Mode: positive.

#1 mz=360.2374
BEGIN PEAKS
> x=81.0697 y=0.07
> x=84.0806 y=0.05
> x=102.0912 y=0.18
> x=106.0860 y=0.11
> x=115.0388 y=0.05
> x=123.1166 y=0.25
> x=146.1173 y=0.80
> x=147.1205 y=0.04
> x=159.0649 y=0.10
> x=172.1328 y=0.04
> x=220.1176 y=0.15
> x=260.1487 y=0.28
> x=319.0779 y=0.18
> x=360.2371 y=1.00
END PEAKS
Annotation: Ion C18H34NO6+, likely [M+H]+ of C18H33NO6; structure open. Class: Fatty Acyls. Confidence 0.97. Retention time: 156 s.
Ranked candidates for C18H33NO6 [M+H]+: COC(=O)CCC(=O)OCCOCCN1C(C)(C)CC(O)CC1(C)C (in silico) (0.13); COC(=O)CCC(=O)OC1CC(C)(C)N(OCC(C)(C)O)C(C)(C)C1 (0.07); not listed (0.80)
Peaks: m/z 360.2371 C18H34NO6+ precursor; m/z 260.1487 C12H22NO5+; m/z 220.1176 C9H18NO5+; m/z 172.1328 C9H18NO2+; m/z 159.0649 C7H11O4+; m/z 146.1173 C7H16NO2+; m/z 123.1166 C9H15+; m/z 115.0388 C5H7O3+; m/z 106.0860 C4H12NO2+; m/z 102.0912 C5H12NO+; m/z 84.0806 C5H10N+; m/z 81.0697 C6H9+

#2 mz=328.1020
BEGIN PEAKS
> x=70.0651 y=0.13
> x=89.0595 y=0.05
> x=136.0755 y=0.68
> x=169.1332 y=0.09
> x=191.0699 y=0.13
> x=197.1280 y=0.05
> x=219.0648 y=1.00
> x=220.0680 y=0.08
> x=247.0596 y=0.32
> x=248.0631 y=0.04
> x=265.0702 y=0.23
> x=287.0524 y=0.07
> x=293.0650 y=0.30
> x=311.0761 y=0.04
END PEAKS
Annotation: The ion is C14H18NO8+. Confidence 1.00. Retention time: 157 s.
Peaks: m/z 311.0761 C14H15O8+ (NH3 lost); m/z 293.0650 C14H13O7+ (H2O + NH3 lost); m/z 265.0702 C13H13O6+ (CH5NO2 lost); m/z 247.0596 C13H11O5+ (CH7NO3 lost); m/z 219.0648 C12H11O4+; m/z 191.0699 C11H11O3+; m/z 89.0595 C4H9O2+

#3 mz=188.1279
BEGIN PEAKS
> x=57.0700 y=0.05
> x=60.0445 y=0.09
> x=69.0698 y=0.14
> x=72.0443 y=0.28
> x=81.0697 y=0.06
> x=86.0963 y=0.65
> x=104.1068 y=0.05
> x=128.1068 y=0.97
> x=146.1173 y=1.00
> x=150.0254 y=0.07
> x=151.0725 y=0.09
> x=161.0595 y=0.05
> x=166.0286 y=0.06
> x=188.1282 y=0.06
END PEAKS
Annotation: Ion C9H18NO3+, likely [M+H]+ of C9H17NO3; structure open. Class: Carboxylic acids and derivatives. Confidence 0.97. Retention time: 157 s.
Ranked candidates for C9H17NO3 [M+H]+: 5-acetamidopentyl acetate, CC(=O)NCCCCCOC(C)=O (0.28); not listed (0.72)
Peaks: m/z 188.1282 C9H18NO3+ precursor; m/z 146.1173 C7H16NO2+ (C2H2O lost); m/z 128.1068 C7H14NO+ (C2H4O2 lost); m/z 104.1068 C5H14NO+ (C4H4O2 lost); m/z 86.0963 C5H12N+; m/z 81.0697 C6H9+; m/z 72.0443 C3H6NO+; m/z 69.0698 C5H9+; m/z 60.0445 C2H6NO+; m/z 57.0700 C4H9+

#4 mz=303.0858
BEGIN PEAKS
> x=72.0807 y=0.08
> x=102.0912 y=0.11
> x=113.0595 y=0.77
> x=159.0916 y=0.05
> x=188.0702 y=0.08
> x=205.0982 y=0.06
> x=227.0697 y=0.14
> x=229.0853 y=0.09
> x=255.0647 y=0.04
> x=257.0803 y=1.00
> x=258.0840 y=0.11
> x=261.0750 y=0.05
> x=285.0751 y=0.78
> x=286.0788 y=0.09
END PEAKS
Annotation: Ion C16H15O6+, likely [M+H]+ of C16H14O6; structure open. Confidence 0.97. Retention time: 157 s.
Peaks: m/z 285.0751 C16H13O5+ (H2O lost); m/z 261.0750 C14H13O5+ (C2H2O lost); m/z 257.0803 C15H13O4+ (CH2O2 lost); m/z 255.0647 C15H11O4+ (CH4O2 lost); m/z 229.0853 C14H13O3+ (C2H2O3 lost); m/z 227.0697 C14H11O3+ (C2H4O3 lost); m/z 113.0595 C6H9O2+

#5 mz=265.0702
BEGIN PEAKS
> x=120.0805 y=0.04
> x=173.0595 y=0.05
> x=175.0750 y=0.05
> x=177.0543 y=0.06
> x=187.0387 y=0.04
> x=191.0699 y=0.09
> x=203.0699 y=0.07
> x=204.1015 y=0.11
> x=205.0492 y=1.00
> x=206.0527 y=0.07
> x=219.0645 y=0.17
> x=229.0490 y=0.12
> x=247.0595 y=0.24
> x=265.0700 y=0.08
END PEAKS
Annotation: The ion is C13H13O6+. Confidence 1.00. Co-elutes with scan 2, which gives this ion as a fragment: possibly formed in the source. Retention time: 158 s.
Peaks: m/z 265.0700 C13H13O6+ precursor; m/z 247.0595 C13H11O5+ (H2O lost); m/z 229.0490 C13H9O4+ (2 H2O lost); m/z 219.0645 C12H11O4+ (CH2O2 lost); m/z 205.0492 C11H9O4+ (C2H4O2 lost); m/z 203.0699 C12H11O3+ (CH2O3 lost); m/z 191.0699 C11H11O3+ (C2H2O3 lost); m/z 187.0387 C11H7O3+ (C2H6O3 lost); m/z 177.0543 C10H9O3+ (C3H4O3 lost); m/z 175.0750 C11H11O2+ (C2H2O4 lost); m/z 173.0595 C11H9O2+ (C2H4O4 lost)

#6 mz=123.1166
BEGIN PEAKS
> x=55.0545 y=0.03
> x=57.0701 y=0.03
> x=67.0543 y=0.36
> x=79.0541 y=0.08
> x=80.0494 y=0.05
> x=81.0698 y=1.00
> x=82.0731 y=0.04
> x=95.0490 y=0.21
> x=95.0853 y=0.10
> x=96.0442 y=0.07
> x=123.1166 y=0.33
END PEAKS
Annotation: The ion is C9H15+. Confidence 1.00. Retention time: 159 s.
Peaks: m/z 123.1166 C9H15+ precursor; m/z 95.0853 C7H11+ (C2H4 lost); m/z 81.0698 C6H9+ (C3H6 lost); m/z 79.0541 C6H7+ (C3H8 lost); m/z 67.0543 C5H7+ (C4H8 lost)

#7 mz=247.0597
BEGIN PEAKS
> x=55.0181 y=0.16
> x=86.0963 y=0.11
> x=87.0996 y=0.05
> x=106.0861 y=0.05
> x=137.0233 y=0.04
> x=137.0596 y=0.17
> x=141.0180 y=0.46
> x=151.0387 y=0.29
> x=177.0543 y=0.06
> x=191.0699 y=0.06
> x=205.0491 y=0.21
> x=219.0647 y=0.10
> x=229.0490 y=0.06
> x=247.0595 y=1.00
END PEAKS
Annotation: The ion is best explained as C13H11O5+. Possibly an in-source product of scan 2. Retention time: 159 s.
Peaks: m/z 247.0595 C13H11O5+ precursor; m/z 229.0490 C13H9O4+ (H2O lost); m/z 219.0647 C12H11O4+ (CO lost); m/z 205.0491 C11H9O4+ (C2H2O lost); m/z 191.0699 C11H11O3+ (C2O2 lost); m/z 177.0543 C10H9O3+ (C3H2O2 lost); m/z 151.0387 C8H7O3+ (C5H4O2 lost); m/z 141.0180 C6H5O4+; m/z 137.0233 C7H5O3+; m/z 55.0181 C3H3O+

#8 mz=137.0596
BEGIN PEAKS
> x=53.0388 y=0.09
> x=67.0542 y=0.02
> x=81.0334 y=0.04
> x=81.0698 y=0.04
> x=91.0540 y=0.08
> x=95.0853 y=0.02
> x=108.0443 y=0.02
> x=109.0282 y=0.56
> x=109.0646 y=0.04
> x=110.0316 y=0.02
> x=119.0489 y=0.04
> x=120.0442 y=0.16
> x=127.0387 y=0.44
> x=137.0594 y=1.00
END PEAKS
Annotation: The ion is C8H9O2+. Confidence 1.00. Retention time: 160 s.
Peaks: m/z 137.0594 C8H9O2+ precursor; m/z 119.0489 C8H7O+ (H2O lost); m/z 109.0646 C7H9O+ (CO lost); m/z 109.0282 C6H5O2+ (C2H4 lost); m/z 91.0540 C7H7+ (CH2O2 lost); m/z 81.0698 C6H9+ (C2O2 lost); m/z 81.0334 C5H5O+ (C3H4O lost); m/z 53.0388 C4H5+ (C4H4O2 lost)

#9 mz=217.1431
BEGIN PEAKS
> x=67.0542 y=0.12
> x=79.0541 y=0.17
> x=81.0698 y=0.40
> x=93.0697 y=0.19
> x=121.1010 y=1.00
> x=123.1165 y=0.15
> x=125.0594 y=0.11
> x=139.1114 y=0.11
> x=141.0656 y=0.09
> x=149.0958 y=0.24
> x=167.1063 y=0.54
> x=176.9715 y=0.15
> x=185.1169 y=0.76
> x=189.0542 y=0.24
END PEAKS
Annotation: Ion C11H21O4+, likely [M+H]+ of C11H20O4; structure open. Confidence 0.97. Retention time: 160 s.
Peaks: m/z 185.1169 C10H17O3+ (CH4O lost); m/z 167.1063 C10H15O2+ (CH6O2 lost); m/z 149.0958 C10H13O+ (CH8O3 lost); m/z 139.1114 C9H15O+ (C2H6O3 lost); m/z 123.1165 C9H15+ (C2H6O4 lost); m/z 93.0697 C7H9+; m/z 81.0698 C6H9+; m/z 79.0541 C6H7+; m/z 67.0542 C5H7+

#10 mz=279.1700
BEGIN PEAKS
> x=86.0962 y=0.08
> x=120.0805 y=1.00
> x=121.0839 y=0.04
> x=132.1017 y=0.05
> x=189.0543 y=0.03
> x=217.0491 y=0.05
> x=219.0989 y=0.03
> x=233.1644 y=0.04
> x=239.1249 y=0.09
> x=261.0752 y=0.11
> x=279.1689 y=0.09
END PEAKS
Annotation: Ion C15H23N2O3+, likely [M+H]+ of C15H22N2O3; structure open. Class: Carboxylic acids and derivatives. Confidence 0.99. Retention time: 160 s.
Peaks: m/z 279.1689 C15H23N2O3+ precursor; m/z 233.1644 C14H21N2O+ (CH2O2 lost); m/z 132.1017 C6H14NO2+; m/z 120.0805 C8H10N+; m/z 86.0962 C5H12N+

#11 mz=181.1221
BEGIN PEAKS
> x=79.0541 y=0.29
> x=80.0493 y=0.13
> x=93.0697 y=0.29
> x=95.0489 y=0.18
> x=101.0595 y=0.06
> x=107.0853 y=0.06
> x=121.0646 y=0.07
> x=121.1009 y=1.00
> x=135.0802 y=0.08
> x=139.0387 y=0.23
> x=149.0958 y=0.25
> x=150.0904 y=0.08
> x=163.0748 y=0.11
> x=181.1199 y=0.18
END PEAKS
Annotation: The ion is C11H17O2+. Confidence 1.00. Retention time: 161 s.
Peaks: m/z 181.1199 C11H17O2+ precursor; m/z 149.0958 C10H13O+ (CH4O lost); m/z 135.0802 C9H11O+ (C2H6O lost); m/z 121.0646 C8H9O+ (C3H8O lost); m/z 107.0853 C8H11+ (C3H6O2 lost); m/z 101.0595 C5H9O2+ (C6H8 lost); m/z 95.0489 C6H7O+ (C5H10O lost); m/z 93.0697 C7H9+ (C4H8O2 lost); m/z 79.0541 C6H7+

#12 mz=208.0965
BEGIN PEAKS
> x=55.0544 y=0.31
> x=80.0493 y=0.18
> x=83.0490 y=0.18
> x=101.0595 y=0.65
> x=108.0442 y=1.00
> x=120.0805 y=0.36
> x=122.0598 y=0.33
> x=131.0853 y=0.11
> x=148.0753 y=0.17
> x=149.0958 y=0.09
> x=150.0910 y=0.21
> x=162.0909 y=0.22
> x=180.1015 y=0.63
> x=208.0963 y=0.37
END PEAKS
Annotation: The ion is C11H14NO3+. Confidence 0.99. Retention time: 161 s.
Peaks: m/z 208.0963 C11H14NO3+ precursor; m/z 180.1015 C10H14NO2+ (CO lost); m/z 162.0909 C10H12NO+ (CH2O2 lost); m/z 150.0910 C9H12NO+ (C2H2O2 lost); m/z 149.0958 C10H13O+ (CHNO2 lost); m/z 148.0753 C9H10NO+ (C2H4O2 lost); m/z 131.0853 C10H11+ (CH3NO3 lost); m/z 122.0598 C7H8NO+ (C4H6O2 lost); m/z 120.0805 C8H10N+ (C3H4O3 lost); m/z 108.0442 C6H6NO+; m/z 101.0595 C5H9O2+; m/z 83.0490 C5H7O+; m/z 80.0493 C5H6N+; m/z 55.0544 C4H7+

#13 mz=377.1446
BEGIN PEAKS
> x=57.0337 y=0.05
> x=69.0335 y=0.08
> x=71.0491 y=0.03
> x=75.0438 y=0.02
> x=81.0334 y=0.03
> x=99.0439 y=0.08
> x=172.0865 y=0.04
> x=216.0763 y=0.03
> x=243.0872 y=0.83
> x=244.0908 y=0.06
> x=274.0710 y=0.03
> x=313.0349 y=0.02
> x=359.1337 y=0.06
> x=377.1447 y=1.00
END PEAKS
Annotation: C17H20N4O6, seen as [M+H]+. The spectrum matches Riboflavin, Cc1cc2nc3c(=O)[nH]c(=O)nc-3n(CC(O)C(O)C(O)CO)c2cc1C (MSI level 2). (Organoheterocyclic compounds / Pteridines and derivatives). Retention time: 162 s.
Peaks: m/z 377.1447 C17H21N4O6+ precursor; m/z 359.1337 C17H19N4O5+ (H2O lost); m/z 243.0872 C12H11N4O2+ from *n1c2nc(=O)[nH]c(=O)c-2nc2cc(C)c(C)cc21; m/z 216.0763 C11H10N3O2+; m/z 172.0865 C10H10N3+; m/z 99.0439 C5H7O2+; m/z 81.0334 C5H5O+; m/z 75.0438 C3H7O2+; m/z 71.0491 C4H7O+; m/z 69.0335 C4H5O+; m/z 57.0337 C3H5O+

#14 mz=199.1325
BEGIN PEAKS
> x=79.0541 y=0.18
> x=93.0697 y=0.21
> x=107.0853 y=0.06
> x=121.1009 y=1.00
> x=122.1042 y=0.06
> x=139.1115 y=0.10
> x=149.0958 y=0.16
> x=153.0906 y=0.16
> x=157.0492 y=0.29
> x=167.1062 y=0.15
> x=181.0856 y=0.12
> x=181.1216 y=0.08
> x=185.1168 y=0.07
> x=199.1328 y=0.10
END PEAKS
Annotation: Ion C11H19O3+, likely [M+H]+ of C11H18O3; structure open. Confidence 0.95. Retention time: 162 s.
Peaks: m/z 199.1328 C11H19O3+ precursor; m/z 185.1168 C10H17O3+ (CH2 lost); m/z 181.1216 C11H17O2+ (H2O lost); m/z 167.1062 C10H15O2+ (CH4O lost); m/z 153.0906 C9H13O2+ (C2H6O lost); m/z 149.0958 C10H13O+ (CH6O2 lost); m/z 139.1115 C9H15O+ (C2H4O2 lost); m/z 107.0853 C8H11+ (C3H8O3 lost); m/z 93.0697 C7H9+; m/z 79.0541 C6H7+

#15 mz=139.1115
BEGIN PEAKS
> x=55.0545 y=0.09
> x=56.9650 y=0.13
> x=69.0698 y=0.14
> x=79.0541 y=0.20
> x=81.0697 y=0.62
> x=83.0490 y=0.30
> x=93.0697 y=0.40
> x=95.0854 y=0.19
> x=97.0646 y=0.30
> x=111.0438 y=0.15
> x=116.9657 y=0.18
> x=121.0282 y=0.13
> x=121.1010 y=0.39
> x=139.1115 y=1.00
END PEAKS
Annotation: The ion is C9H15O+. Confidence 1.00. Retention time: 162 s.
Peaks: m/z 139.1115 C9H15O+ precursor; m/z 97.0646 C6H9O+ (C3H6 lost); m/z 95.0854 C7H11+ (C2H4O lost); m/z 93.0697 C7H9+ (C2H6O lost); m/z 83.0490 C5H7O+ (C4H8 lost); m/z 81.0697 C6H9+ (C3H6O lost); m/z 79.0541 C6H7+ (C3H8O lost); m/z 69.0698 C5H9+ (C4H6O lost); m/z 55.0545 C4H7+ (C5H8O lost)

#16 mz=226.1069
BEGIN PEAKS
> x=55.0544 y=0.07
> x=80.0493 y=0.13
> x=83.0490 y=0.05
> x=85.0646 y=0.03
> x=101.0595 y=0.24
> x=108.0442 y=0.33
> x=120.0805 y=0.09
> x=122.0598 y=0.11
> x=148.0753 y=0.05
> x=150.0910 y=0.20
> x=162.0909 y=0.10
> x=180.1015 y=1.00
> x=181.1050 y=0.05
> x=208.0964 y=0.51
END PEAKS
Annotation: Ion C11H16NO4+, likely [M+H]+ of C11H15NO4; structure open. Confidence 1.00. Retention time: 162 s.
Ranked candidates for C11H15NO4 [M+H]+: 5-[2-formyl-5-(hydroxymethyl)pyrrol-1-yl]pentanoic acid, O=Cc1ccc(CO)n1CCCCC(=O)O (in silico) (0.11); not listed (0.89)
Peaks: m/z 208.0964 C11H14NO3+ (H2O lost); m/z 180.1015 C10H14NO2+ (CH2O2 lost); m/z 162.0909 C10H12NO+ (CH2O2 + H2O lost); m/z 150.0910 C9H12NO+ (C2H4O3 lost); m/z 148.0753 C9H10NO+ (C2H6O3 lost); m/z 122.0598 C7H8NO+; m/z 120.0805 C8H10N+; m/z 108.0442 C6H6NO+; m/z 101.0595 C5H9O2+; m/z 83.0490 C5H7O+; m/z 80.0493 C5H6N+; m/z 55.0544 C4H7+

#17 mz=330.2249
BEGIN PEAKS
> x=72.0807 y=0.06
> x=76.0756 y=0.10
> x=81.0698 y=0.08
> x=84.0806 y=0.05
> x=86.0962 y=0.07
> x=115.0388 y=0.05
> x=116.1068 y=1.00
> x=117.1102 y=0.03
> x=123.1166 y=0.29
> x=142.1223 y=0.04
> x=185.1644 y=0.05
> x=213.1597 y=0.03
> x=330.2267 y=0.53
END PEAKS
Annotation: Ion C17H32NO5+, likely [M+H]+ of C17H31NO5; structure open. Class: Fatty Acyls. Confidence 0.96. Retention time: 162 s.
Ranked candidates for C17H31NO5 [M+H]+: COCCN1C(C)(C)CC(OC(=O)CCCC(=O)O)CC1(C)C (in silico) (0.09); COCCN1C(C)(C)CC(OC(=O)CCC(=O)OC)CC1(C)C (in silico) (0.06); not listed (0.85)
Peaks: m/z 330.2267 C17H32NO5+ precursor; m/z 142.1223 C8H16NO+; m/z 123.1166 C9H15+; m/z 116.1068 C6H14NO+; m/z 115.0388 C5H7O3+; m/z 86.0962 C5H12N+; m/z 84.0806 C5H10N+; m/z 81.0698 C6H9+; m/z 76.0756 C3H10NO+; m/z 72.0807 C4H10N+

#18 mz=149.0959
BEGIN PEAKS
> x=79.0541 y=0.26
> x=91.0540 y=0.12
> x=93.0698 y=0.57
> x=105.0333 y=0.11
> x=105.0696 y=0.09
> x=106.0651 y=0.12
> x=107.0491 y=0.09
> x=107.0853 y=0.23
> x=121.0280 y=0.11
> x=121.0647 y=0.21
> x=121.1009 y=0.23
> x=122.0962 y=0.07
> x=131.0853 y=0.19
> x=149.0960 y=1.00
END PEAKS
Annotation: The ion is C10H13O+. Confidence 1.00. Retention time: 163 s.
Peaks: m/z 149.0960 C10H13O+ precursor; m/z 131.0853 C10H11+ (H2O lost); m/z 121.0647 C8H9O+ (C2H4 lost); m/z 107.0853 C8H11+ (C2H2O lost); m/z 107.0491 C7H7O+ (C3H6 lost); m/z 105.0696 C8H9+ (C2H4O lost); m/z 105.0333 C7H5O+ (C3H8 lost); m/z 93.0698 C7H9+ (C3H4O lost); m/z 91.0540 C7H7+ (C3H6O lost); m/z 79.0541 C6H7+ (C4H6O lost)

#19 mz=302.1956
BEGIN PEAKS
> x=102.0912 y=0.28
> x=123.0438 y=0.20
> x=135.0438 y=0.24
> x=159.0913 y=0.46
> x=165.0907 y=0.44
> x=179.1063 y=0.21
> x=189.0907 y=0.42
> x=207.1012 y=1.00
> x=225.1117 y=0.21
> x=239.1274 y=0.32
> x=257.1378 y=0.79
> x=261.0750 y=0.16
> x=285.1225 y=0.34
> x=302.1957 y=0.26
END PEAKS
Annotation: The ion is C15H28NO5+. Confidence 0.93. Retention time: 164 s.
Peaks: m/z 302.1957 C15H28NO5+ precursor; m/z 257.1378 C13H21O5+ (C2H7N lost); m/z 239.1274 C13H19O4+ (C2H9NO lost); m/z 225.1117 C12H17O4+ (C3H11NO lost); m/z 207.1012 C12H15O3+ (C3H13NO2 lost); m/z 189.0907 C12H13O2+; m/z 165.0907 C10H13O2+; m/z 135.0438 C8H7O2+; m/z 123.0438 C7H7O2+

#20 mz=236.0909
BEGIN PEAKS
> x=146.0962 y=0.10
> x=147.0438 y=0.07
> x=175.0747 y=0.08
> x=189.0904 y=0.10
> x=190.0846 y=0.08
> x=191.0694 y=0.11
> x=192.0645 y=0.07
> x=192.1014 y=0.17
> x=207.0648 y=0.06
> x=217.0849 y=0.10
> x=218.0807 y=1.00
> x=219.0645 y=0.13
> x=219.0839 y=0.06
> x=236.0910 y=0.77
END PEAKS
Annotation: The ion is C12H14NO4+. Confidence 0.98. Retention time: 165 s.
Peaks: m/z 236.0910 C12H14NO4+ precursor; m/z 219.0645 C12H11O4+ (NH3 lost); m/z 218.0807 C12H12NO3+ (H2O lost); m/z 207.0648 C11H11O4+ (CH3N lost); m/z 192.1014 C11H14NO2+ (CO2 lost); m/z 192.0645 C10H10NO3+ (C2H4O lost); m/z 191.0694 C11H11O3+ (CH3NO lost); m/z 175.0747 C11H11O2+ (CH3NO2 lost); m/z 147.0438 C9H7O2+ (C3H7NO2 lost); m/z 146.0962 C10H12N+ (C2H2O4 lost)

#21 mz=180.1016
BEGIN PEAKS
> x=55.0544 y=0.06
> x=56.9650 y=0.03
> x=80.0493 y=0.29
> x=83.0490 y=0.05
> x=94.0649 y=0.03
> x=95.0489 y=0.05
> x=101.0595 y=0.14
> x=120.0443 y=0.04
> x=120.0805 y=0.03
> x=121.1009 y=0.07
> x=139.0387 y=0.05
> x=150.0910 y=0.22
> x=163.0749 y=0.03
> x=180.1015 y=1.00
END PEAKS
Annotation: The ion is C10H14NO2+. Confidence 0.99. Retention time: 166 s.
Peaks: m/z 180.1015 C10H14NO2+ precursor; m/z 163.0749 C10H11O2+ (NH3 lost); m/z 150.0910 C9H12NO+ (CH2O lost); m/z 120.0805 C8H10N+ (C2H4O2 lost); m/z 120.0443 C7H6NO+ (C3H8O lost); m/z 101.0595 C5H9O2+ (C5H5N lost); m/z 95.0489 C6H7O+ (C4H7NO lost); m/z 94.0649 C6H8N+ (C4H6O2 lost); m/z 83.0490 C5H7O+ (C5H7NO lost); m/z 80.0493 C5H6N+; m/z 55.0544 C4H7+

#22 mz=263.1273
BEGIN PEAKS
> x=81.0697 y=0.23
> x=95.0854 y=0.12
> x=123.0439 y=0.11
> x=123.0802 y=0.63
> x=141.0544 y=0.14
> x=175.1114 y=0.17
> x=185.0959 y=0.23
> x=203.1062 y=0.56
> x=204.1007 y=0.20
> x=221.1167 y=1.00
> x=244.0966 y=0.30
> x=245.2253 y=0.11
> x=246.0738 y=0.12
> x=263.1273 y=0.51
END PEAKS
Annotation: The ion is C15H19O4+. Confidence 0.99. Retention time: 166 s.
Peaks: m/z 263.1273 C15H19O4+ precursor; m/z 221.1167 C13H17O3+ (C2H2O lost); m/z 203.1062 C13H15O2+ (C2H4O2 lost); m/z 185.0959 C13H13O+ (C2H6O3 lost); m/z 175.1114 C12H15O+ (C3H4O3 lost); m/z 141.0544 C7H9O3+; m/z 123.0802 C8H11O+; m/z 123.0439 C7H7O2+; m/z 95.0854 C7H11+; m/z 81.0697 C6H9+

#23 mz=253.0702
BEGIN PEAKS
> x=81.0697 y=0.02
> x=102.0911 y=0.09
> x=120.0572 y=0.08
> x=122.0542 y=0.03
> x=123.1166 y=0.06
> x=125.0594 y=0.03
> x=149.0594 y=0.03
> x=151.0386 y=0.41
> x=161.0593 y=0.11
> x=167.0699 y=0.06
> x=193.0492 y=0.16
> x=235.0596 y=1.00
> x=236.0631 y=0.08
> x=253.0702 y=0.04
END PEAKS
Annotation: Ion C12H13O6+, likely [M+H]+ of C12H12O6; structure open. Confidence 0.99. Retention time: 166 s.
Ranked candidates for C12H12O6 [M+H]+: Cc1cc(O)cc2c1C(=O)CC(O)(CC(=O)O)O2 (in silico) (0.10); 5-(2,4-dihydroxy-6-methylphenyl)-3,5-dioxopentanoic acid, Cc1cc(O)cc(O)c1C(=O)CC(=O)CC(=O)O (0.06); CC1(O)CC(=O)c2c(CC(=O)O)cc(O)cc2O1 (in silico) (0.06); not listed (0.78)
Peaks: m/z 253.0702 C12H13O6+ precursor; m/z 235.0596 C12H11O5+ (H2O lost); m/z 193.0492 C10H9O4+ (C2H4O2 lost); m/z 167.0699 C9H11O3+ (C3H2O3 lost); m/z 161.0593 C10H9O2+ (C2H4O4 lost); m/z 151.0386 C8H7O3+

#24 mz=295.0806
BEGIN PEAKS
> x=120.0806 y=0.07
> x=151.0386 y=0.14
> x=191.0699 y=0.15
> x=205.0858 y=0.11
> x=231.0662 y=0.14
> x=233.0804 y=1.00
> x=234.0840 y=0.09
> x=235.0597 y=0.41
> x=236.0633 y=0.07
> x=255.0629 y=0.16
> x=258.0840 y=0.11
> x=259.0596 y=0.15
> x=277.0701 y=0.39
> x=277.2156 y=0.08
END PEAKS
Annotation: Ion C14H15O7+, likely [M+H]+ of C14H14O7; structure open. Confidence 0.72. Retention time: 168 s.
Peaks: m/z 277.0701 C14H13O6+ (H2O lost); m/z 259.0596 C14H11O5+ (2 H2O lost); m/z 235.0597 C12H11O5+ (C2H4O2 lost); m/z 233.0804 C13H13O4+ (CH2O3 lost); m/z 205.0858 C12H13O3+ (C2H2O4 lost); m/z 191.0699 C11H11O3+; m/z 151.0386 C8H7O3+

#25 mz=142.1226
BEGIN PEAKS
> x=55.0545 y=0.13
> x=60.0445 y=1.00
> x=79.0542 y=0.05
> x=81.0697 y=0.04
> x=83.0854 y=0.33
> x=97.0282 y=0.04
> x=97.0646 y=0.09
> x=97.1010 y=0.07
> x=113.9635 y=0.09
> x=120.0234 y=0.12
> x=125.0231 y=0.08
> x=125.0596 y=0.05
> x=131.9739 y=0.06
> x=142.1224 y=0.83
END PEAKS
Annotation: Ion C8H16NO+, likely [M+H]+ of C8H15NO; structure open. Confidence 0.92. Retention time: 170 s.
Ranked candidates for C8H15NO [M+H]+: N-Cyclohexylacetamide, CC(=O)NC1CCCCC1 (0.47); not listed (0.53)
Peaks: m/z 142.1224 C8H16NO+ precursor; m/z 97.1010 C7H13+ (CH3NO lost); m/z 97.0646 C6H9O+ (C2H7N lost); m/z 83.0854 C6H11+ (C2H5NO lost); m/z 81.0697 C6H9+ (C2H7NO lost); m/z 79.0542 C6H7+ (C2H9NO lost); m/z 60.0445 C2H6NO+ (C6H10 lost); m/z 55.0545 C4H7+ (C4H9NO lost)

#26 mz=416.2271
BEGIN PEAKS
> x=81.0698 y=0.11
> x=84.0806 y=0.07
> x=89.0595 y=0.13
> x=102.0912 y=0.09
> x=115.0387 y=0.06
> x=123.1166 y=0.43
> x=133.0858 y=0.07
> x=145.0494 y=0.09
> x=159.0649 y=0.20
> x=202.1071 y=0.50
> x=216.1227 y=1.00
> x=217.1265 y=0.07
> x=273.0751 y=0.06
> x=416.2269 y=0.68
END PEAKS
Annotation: Ion C20H34NO8+, likely [M+H]+ of C20H33NO8; structure open. Confidence 0.95. Retention time: 171 s.
Ranked candidates for C20H33NO8 [M+H]+: COC(=O)CCC(=O)OCCN1C(C)(C)CC(OC(=O)CCC(=O)O)CC1(C)C (in silico) (0.17); not listed (0.83)
Peaks: m/z 416.2269 C20H34NO8+ precursor; m/z 216.1227 C10H18NO4+; m/z 202.1071 C9H16NO4+; m/z 159.0649 C7H11O4+; m/z 145.0494 C6H9O4+; m/z 133.0858 C6H13O3+; m/z 123.1166 C9H15+; m/z 115.0387 C5H7O3+; m/z 102.0912 C5H12NO+; m/z 89.0595 C4H9O2+; m/z 84.0806 C5H10N+; m/z 81.0698 C6H9+

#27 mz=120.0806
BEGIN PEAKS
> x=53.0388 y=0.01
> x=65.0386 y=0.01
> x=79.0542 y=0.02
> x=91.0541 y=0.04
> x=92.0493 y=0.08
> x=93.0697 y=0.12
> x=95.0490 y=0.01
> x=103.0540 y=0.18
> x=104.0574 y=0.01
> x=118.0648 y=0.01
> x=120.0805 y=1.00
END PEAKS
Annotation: The ion is C8H10N+. Confidence 1.00. Retention time: 172 s.
Peaks: m/z 120.0805 C8H10N+ precursor; m/z 103.0540 C8H7+ (NH3 lost); m/z 93.0697 C7H9+ (HCN lost); m/z 92.0493 C6H6N+ (C2H4 lost); m/z 91.0541 C7H7+ (CH3N lost); m/z 79.0542 C6H7+ (C2H3N lost); m/z 65.0386 C5H5+ (C3H5N lost)

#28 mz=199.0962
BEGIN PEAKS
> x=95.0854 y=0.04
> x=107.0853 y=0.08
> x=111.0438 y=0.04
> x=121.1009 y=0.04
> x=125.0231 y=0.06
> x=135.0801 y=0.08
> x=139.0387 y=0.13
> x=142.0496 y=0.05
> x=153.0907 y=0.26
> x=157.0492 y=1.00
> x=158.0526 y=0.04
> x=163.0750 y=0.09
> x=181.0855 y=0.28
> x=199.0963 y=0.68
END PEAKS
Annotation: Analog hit: Frequentin | CCCC=CC=CC1CC(O)C(O)C(=O)C1C=O | [M+H]+ | delta -54.0470 | -C4H6. Ion C10H15O4+, neutral C10H14O4. The formula is firmer than the structure. Retention time: 173 s.
Peaks: m/z 199.0963 C10H15O4+ precursor; m/z 181.0855 C10H13O3+ (H2O lost); m/z 163.0750 C10H11O2+ (2 H2O lost); m/z 157.0492 C7H9O4+ (C3H6 lost); m/z 153.0907 C9H13O2+ (CH2O2 lost); m/z 139.0387 C7H7O3+ (C3H8O lost); m/z 135.0801 C9H11O+ (CH2O2 + H2O lost); m/z 111.0438 C6H7O2+ (C4H8O2 lost); m/z 107.0853 C8H11+ (C2H4O4 lost)

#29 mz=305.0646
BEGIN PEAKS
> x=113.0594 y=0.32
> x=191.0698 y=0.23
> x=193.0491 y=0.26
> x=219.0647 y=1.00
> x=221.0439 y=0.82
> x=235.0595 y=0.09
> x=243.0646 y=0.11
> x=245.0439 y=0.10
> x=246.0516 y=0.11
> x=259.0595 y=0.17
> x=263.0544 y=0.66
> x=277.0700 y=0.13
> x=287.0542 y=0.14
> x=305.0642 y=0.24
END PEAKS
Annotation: The ion is C15H13O7+. Confidence 1.00. Retention time: 174 s.
Peaks: m/z 305.0642 C15H13O7+ precursor; m/z 287.0542 C15H11O6+ (H2O lost); m/z 277.0700 C14H13O6+ (CO lost); m/z 263.0544 C13H11O6+ (C2H2O lost); m/z 259.0595 C14H11O5+ (CH2O2 lost); m/z 246.0516 C13H10O5+•; m/z 245.0439 C13H9O5+ (C2H4O2 lost); m/z 243.0646 C14H11O4+ (CH2O3 lost); m/z 235.0595 C12H11O5+ (C3H2O2 lost); m/z 221.0439 C11H9O5+ (C4H4O2 lost); m/z 219.0647 C12H11O4+ (C3H2O3 lost); m/z 193.0491 C10H9O4+; m/z 191.0698 C11H11O3+

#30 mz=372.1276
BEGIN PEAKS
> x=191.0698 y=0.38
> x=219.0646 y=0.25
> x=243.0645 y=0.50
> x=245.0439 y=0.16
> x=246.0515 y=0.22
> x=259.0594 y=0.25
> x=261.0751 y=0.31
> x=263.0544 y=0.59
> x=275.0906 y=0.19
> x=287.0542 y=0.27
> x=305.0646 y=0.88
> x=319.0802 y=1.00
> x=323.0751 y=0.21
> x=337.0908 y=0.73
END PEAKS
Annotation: Ion C16H22NO9+, likely [M+NH4]+ of C16H18O9; structure open. Confidence 1.00. Retention time: 174 s.
Peaks: m/z 337.0908 C16H17O8+ (H2O + NH3 lost); m/z 323.0751 C15H15O8+ (CH7NO lost); m/z 319.0802 C16H15O7+ (2 H2O + NH3 lost); m/z 305.0646 C15H13O7+ (CH9NO2 lost); m/z 287.0542 C15H11O6+ (CH11NO3 lost); m/z 275.0906 C15H15O5+ (CH7NO4 lost); m/z 263.0544 C13H11O6+; m/z 261.0751 C14H13O5+; m/z 259.0594 C14H11O5+; m/z 246.0515 C13H10O5+•; m/z 245.0439 C13H9O5+; m/z 243.0645 C14H11O4+; m/z 219.0646 C12H11O4+; m/z 191.0698 C11H11O3+

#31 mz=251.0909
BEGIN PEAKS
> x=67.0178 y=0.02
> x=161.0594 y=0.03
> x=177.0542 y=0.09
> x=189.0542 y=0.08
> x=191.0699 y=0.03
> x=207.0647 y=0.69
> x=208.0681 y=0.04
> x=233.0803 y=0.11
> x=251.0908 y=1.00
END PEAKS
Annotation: Ion C13H15O5+, likely [M+H]+ of C13H14O5; structure open. Confidence 0.99. Retention time: 175 s.
Peaks: m/z 251.0908 C13H15O5+ precursor; m/z 233.0803 C13H13O4+ (H2O lost); m/z 207.0647 C11H11O4+ (C2H4O lost); m/z 191.0699 C11H11O3+ (C2H4O2 lost); m/z 189.0542 C11H9O3+ (C2H6O2 lost); m/z 177.0542 C10H9O3+ (C3H6O2 lost); m/z 161.0594 C10H9O2+ (C3H6O3 lost)

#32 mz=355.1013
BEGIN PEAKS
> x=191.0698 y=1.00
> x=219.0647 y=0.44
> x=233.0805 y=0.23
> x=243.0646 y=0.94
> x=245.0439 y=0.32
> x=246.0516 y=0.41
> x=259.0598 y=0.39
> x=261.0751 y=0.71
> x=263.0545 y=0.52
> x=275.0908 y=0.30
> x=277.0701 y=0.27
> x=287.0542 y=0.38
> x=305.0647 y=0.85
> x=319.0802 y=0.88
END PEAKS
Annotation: The ion is C16H19O9+. Confidence 1.00. Retention time: 176 s.
Peaks: m/z 319.0802 C16H15O7+ (2 H2O lost); m/z 305.0647 C15H13O7+ (CH6O2 lost); m/z 287.0542 C15H11O6+ (CH8O3 lost); m/z 277.0701 C14H13O6+ (C2H6O3 lost); m/z 275.0908 C15H15O5+ (CH4O4 lost); m/z 263.0545 C13H11O6+ (C3H8O3 lost); m/z 261.0751 C14H13O5+ (C2H6O4 lost); m/z 259.0598 C14H11O5+ (C2H8O4 lost); m/z 246.0516 C13H10O5+•; m/z 245.0439 C13H9O5+; m/z 243.0646 C14H11O4+; m/z 233.0805 C13H13O4+; m/z 219.0647 C12H11O4+; m/z 191.0698 C11H11O3+

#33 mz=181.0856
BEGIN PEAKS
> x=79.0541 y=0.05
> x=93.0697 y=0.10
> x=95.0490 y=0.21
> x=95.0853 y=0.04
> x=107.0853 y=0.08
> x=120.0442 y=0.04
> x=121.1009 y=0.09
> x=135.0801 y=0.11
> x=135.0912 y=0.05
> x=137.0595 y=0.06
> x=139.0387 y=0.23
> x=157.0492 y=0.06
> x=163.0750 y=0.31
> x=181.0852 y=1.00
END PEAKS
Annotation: The ion is C10H13O3+. Confidence 1.00. Retention time: 177 s.
Peaks: m/z 181.0852 C10H13O3+ precursor; m/z 163.0750 C10H11O2+ (H2O lost); m/z 139.0387 C7H7O3+ (C3H6 lost); m/z 137.0595 C8H9O2+ (C2H4O lost); m/z 135.0801 C9H11O+ (CH2O2 lost); m/z 107.0853 C8H11+ (C2H2O3 lost); m/z 95.0853 C7H11+ (C3H2O3 lost); m/z 95.0490 C6H7O+ (C4H6O2 lost); m/z 93.0697 C7H9+ (C3H4O3 lost); m/z 79.0541 C6H7+

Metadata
Organism or sample type: Alternaria
Instrument: Q Exactive
Sample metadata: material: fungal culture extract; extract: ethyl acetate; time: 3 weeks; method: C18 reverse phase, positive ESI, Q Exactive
Dataset: Chemical and Genetic Fungal Diversity
